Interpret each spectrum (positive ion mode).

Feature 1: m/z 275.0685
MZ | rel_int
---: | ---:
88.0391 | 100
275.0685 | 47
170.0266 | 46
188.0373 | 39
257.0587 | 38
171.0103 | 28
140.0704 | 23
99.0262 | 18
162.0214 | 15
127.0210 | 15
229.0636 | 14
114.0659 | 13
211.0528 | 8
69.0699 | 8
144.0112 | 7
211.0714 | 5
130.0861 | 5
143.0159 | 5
Composition C10H15N2O5S+; not identified further. Likely class: Carboxylic acids and derivatives. Estimated probability 0.96. Observed at 153 s.
Peaks: m/z 69.0699 C5H9+ | m/z 88.0391 C3H6NO2+ loss of C7H9NO3S | m/z 99.0262 C5H7S+ loss of C5H8N2O5 | m/z 127.0210 C6H7OS+ loss of C4H8N2O4 | m/z 130.0861 C6H12NO2+ loss of C4H3NO3S | m/z 140.0704 C7H10NO2+ loss of C3H5NO3S | m/z 143.0159 C6H7O2S+ loss of C4H8N2O3 | m/z 144.0112 C5H6NO2S+ loss of C5H9NO3 | m/z 162.0214 C5H8NO3S+ loss of C5H7NO2 | m/z 170.0266 C7H8NO2S+ loss of C3H7NO3 | m/z 171.0103 C7H7O3S+ loss of C3H8N2O2 | m/z 188.0373 C7H10NO3S+ loss of C3H5NO2 | m/z 211.0528 C9H11N2O2S+ loss of CH2O2 + H2O | m/z 211.0714 C9H11N2O4+ loss of CH4OS | m/z 229.0636 C9H13N2O3S+ loss of CH2O2 | m/z 257.0587 C10H13N2O4S+ loss of H2O | m/z 275.0685 C10H15N2O5S+ precursor

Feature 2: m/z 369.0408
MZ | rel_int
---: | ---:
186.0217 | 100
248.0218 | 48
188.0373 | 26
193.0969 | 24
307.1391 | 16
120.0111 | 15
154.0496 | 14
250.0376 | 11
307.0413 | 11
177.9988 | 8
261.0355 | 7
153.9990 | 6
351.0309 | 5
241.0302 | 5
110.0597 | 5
C11H17N2O8S2+; most likely C11H16N2O8S2 as [M+H]+. No structure assigned. Likely class: Carboxylic acids and derivatives. Estimated probability 0.98. Observed at 162 s.
Peaks: m/z 110.0597 C6H8NO+ | m/z 120.0111 C3H6NO2S+ | m/z 153.9990 C3H8NO2S2+ | m/z 154.0496 C7H8NO3+ | m/z 186.0217 C7H8NO3S+ loss of C4H9NO5S | m/z 188.0373 C7H10NO3S+ loss of C4H7NO5S | m/z 193.0969 C10H13N2O2+ loss of CH4O6S2 | m/z 241.0302 C6H13N2O4S2+ loss of C5H4O4 | m/z 248.0218 C8H10NO6S+ loss of C3H7NO2S | m/z 250.0376 C8H12NO6S+ loss of C3H5NO2S | m/z 307.0413 C10H15N2O5S2+ loss of CH2O3 | m/z 351.0309 C11H15N2O7S2+ loss of H2O

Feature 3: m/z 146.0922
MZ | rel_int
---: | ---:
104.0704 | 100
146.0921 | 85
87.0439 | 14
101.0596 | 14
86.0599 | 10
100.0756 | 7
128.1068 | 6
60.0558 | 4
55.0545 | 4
Composition C5H12N3O2+; not identified further. Likely class: Carboxylic acids and derivatives. Estimated probability 1.00. Observed at 162 s.
Peaks: m/z 55.0545 C4H7+ loss of CH5N3O2 | m/z 86.0599 C4H8NO+ loss of CH4N2O | m/z 87.0439 C4H7O2+ loss of CH5N3 | m/z 104.0704 C4H10NO2+ loss of CH2N2 | m/z 146.0921 C5H12N3O2+ precursor

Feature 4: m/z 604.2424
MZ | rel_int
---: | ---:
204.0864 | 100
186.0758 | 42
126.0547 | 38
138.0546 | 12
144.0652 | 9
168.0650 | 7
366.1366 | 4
C23H42NO17+; most likely C23H41NO17 as [M+H]+. No structure assigned. Likely class: Organooxygen compounds. Estimated probability 0.96. Observed at 163 s.
Peaks: m/z 126.0547 C6H8NO2+ | m/z 138.0546 C7H8NO2+ | m/z 144.0652 C6H10NO3+ | m/z 168.0650 C8H10NO3+ | m/z 186.0758 C8H12NO4+ | m/z 204.0864 C8H14NO5+

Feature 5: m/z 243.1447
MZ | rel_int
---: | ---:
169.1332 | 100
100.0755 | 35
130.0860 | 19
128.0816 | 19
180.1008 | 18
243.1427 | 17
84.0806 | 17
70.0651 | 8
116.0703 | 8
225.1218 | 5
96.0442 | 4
C10H19N4O3+; most likely C10H18N4O3 as [M+H]+. No structure assigned. Likely class: Carboxylic acids and derivatives. Estimated probability 0.93. Observed at 163 s.
Ranked candidates for C10H18N4O3 [M+H]+: 11% NC(CCCNc1ncc(CCO)[nH]1)C(=O)O (in silico) | 3% Cc1c(O)nc(NCCCC(N)C(=O)O)n1C | 86% not listed
Peaks: m/z 70.0651 C4H8N+ loss of C6H11N3O3 | m/z 84.0806 C5H10N+ loss of C5H9N3O3 | m/z 96.0442 C5H6NO+ loss of C5H13N3O2 | m/z 100.0755 C5H10NO+ loss of C5H9N3O2 | m/z 116.0703 C5H10NO2+ loss of C5H9N3O | m/z 128.0816 C5H10N3O+ loss of C5H9NO2 | m/z 130.0860 C6H12NO2+ loss of C4H7N3O | m/z 169.1332 C9H17N2O+ loss of CH2N2O2 | m/z 243.1427 C10H19N4O3+ precursor

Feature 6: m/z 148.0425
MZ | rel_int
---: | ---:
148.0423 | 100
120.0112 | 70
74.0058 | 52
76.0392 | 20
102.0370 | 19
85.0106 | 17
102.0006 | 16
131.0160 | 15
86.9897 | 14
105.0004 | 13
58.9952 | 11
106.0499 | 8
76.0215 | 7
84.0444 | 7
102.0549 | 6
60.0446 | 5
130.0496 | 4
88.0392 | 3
Composition C5H10NO2S+; not identified further. Likely class: Carboxylic acids and derivatives. Estimated probability 0.94. Observed at 164 s.
Peaks: m/z 58.9952 C2H3S+ loss of C3H7NO2 | m/z 60.0446 C2H6NO+ loss of C3H4OS | m/z 74.0058 C2H4NS+ loss of C3H6O2 | m/z 76.0215 C2H6NS+ loss of C3H4O2 | m/z 76.0392 C2H6NO2+ loss of C3H4S | m/z 84.0444 C4H6NO+ loss of CH4OS | m/z 85.0106 C4H5S+ loss of CH5NO2 | m/z 86.9897 C3H3OS+ loss of C2H7NO | m/z 88.0392 C3H6NO2+ loss of C2H4S | m/z 102.0006 C3H4NOS+ loss of C2H6O | m/z 102.0370 C4H8NS+ loss of CH2O2 | m/z 102.0549 C4H8NO2+ loss of CH2S | m/z 105.0004 C3H5O2S+ loss of C2H5N | m/z 120.0112 C3H6NO2S+ loss of C2H4 | m/z 131.0160 C5H7O2S+ loss of NH3 | m/z 148.0423 C5H10NO2S+ precursor

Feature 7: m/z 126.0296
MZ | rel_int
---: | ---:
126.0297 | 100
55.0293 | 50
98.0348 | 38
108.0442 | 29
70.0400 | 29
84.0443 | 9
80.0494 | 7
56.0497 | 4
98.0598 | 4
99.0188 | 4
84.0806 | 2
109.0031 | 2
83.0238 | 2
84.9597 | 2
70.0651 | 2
C4H4N3O2+; most likely C4H3N3O2 as [M+H]+. No structure assigned. Estimated probability 0.98. Observed at 164 s.
Ranked candidates for C4H3N3O2 [M+H]+: 11% 5-iminopyrimidine-2,4-dione, N=C1C=NC(=O)NC1=O | 4% NC1=NC(=O)C(=O)N=C1 (in silico) | 3% O=c1[nH]c2conc2[nH]1 (in silico) | 3% 4,6-dihydroimidazo[4,5-d][1,3]oxazol-5-one, O=c1[nH]c2ncoc2[nH]1 | 79% not listed
Peaks: m/z 55.0293 C2H3N2+ loss of C2HNO2 | m/z 83.0238 C3H3N2O+ loss of HNCO | m/z 98.0348 C3H4N3O+ loss of CO | m/z 99.0188 C3H3N2O2+ loss of HCN | m/z 109.0031 C4HN2O2+ loss of NH3 | m/z 126.0297 C4H4N3O2+ precursor

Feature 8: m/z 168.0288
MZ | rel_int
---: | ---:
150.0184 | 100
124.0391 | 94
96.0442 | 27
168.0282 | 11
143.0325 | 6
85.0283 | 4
[M+H]+, C7H5NO4, O=C(O)c1cccnc1C(=O)O, quinolinic acid [level 2] Regioisomers cannot be ruled out by MS2. (Pyridines and derivatives). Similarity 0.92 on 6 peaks. Observed at 165 s.
Peaks: m/z 96.0442 C5H6NO+ loss of C2O3 | m/z 124.0391 C6H6NO2+ loss of CO2 | m/z 150.0184 C7H4NO3+ loss of H2O | m/z 168.0282 C7H6NO4+ precursor

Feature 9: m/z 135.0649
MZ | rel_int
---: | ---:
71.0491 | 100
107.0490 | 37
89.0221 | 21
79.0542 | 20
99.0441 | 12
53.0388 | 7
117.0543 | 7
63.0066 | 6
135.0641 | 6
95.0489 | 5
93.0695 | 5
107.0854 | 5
C5H11O4+; most likely C5H10O4 as [M+H]+. No structure assigned. Estimated probability 1.00. Observed at 165 s.
Peaks: m/z 53.0388 C4H5+ loss of CH6O4 | m/z 71.0491 C4H7O+ loss of CH2O2 + H2O | m/z 99.0441 C5H7O2+ loss of 2 H2O | m/z 117.0543 C5H9O3+ loss of H2O | m/z 135.0641 C5H11O4+ precursor

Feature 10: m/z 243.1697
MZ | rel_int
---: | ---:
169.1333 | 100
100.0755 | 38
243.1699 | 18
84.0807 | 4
Tentative composition C12H23N2O3+. Estimated probability 0.63. Observed at 166 s.
Peaks: m/z 84.0807 C5H10N+ loss of C7H13NO3 | m/z 100.0755 C5H10NO+ loss of C7H13NO2 | m/z 169.1333 C9H17N2O+ loss of C3H6O2 | m/z 243.1699 C12H23N2O3+ precursor

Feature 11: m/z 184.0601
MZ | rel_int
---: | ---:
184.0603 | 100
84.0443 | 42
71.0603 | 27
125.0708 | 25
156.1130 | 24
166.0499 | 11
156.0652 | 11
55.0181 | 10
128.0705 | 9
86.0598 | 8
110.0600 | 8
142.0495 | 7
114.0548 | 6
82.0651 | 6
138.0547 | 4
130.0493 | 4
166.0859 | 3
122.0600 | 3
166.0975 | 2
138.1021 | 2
Composition C8H10NO4+; not identified further. Estimated probability 0.99. Observed at 166 s.
Peaks: m/z 55.0181 C3H3O+ loss of C5H7NO3 | m/z 82.0651 C5H8N+ loss of C3H2O4 | m/z 84.0443 C4H6NO+ loss of C4H4O3 | m/z 86.0598 C4H8NO+ loss of C4H2O3 | m/z 110.0600 C6H8NO+ loss of C2H2O3 | m/z 114.0548 C5H8NO2+ loss of C3H2O2 | m/z 122.0600 C7H8NO+ loss of CH2O3 | m/z 128.0705 C6H10NO2+ loss of C2O2 | m/z 130.0493 C5H8NO3+ loss of C3H2O | m/z 138.0547 C7H8NO2+ loss of CH2O2 | m/z 142.0495 C6H8NO3+ loss of C2H2O | m/z 156.0652 C7H10NO3+ loss of CO | m/z 166.0499 C8H8NO3+ loss of H2O | m/z 184.0603 C8H10NO4+ precursor

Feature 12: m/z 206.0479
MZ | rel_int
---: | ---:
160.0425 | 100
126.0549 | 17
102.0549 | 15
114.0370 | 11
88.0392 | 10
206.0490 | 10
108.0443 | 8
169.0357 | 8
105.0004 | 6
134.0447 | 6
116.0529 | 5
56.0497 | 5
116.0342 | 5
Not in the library, but it fragments like a known compound (CC(NC(CS)C(=O)O)C(=O)O) offset by +12.0000 = +C. Ion C7H12NO4S+, neutral C7H11NO4S. The scaffold is a hypothesis. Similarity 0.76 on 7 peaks. Observed at 167 s.
Peaks: m/z 102.0549 C4H8NO2+ loss of C3H4O2S | m/z 105.0004 C3H5O2S+ loss of C4H7NO2 | m/z 114.0370 C5H8NS+ loss of C2H4O4 | m/z 126.0549 C6H8NO2+ loss of CH4O2S | m/z 160.0425 C6H10NO2S+ loss of CH2O2 | m/z 206.0490 C7H12NO4S+ precursor

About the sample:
Species: Homo sapiens
Method: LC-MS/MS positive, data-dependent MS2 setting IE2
Treatment: nonsmokers
Material: urine
Dataset: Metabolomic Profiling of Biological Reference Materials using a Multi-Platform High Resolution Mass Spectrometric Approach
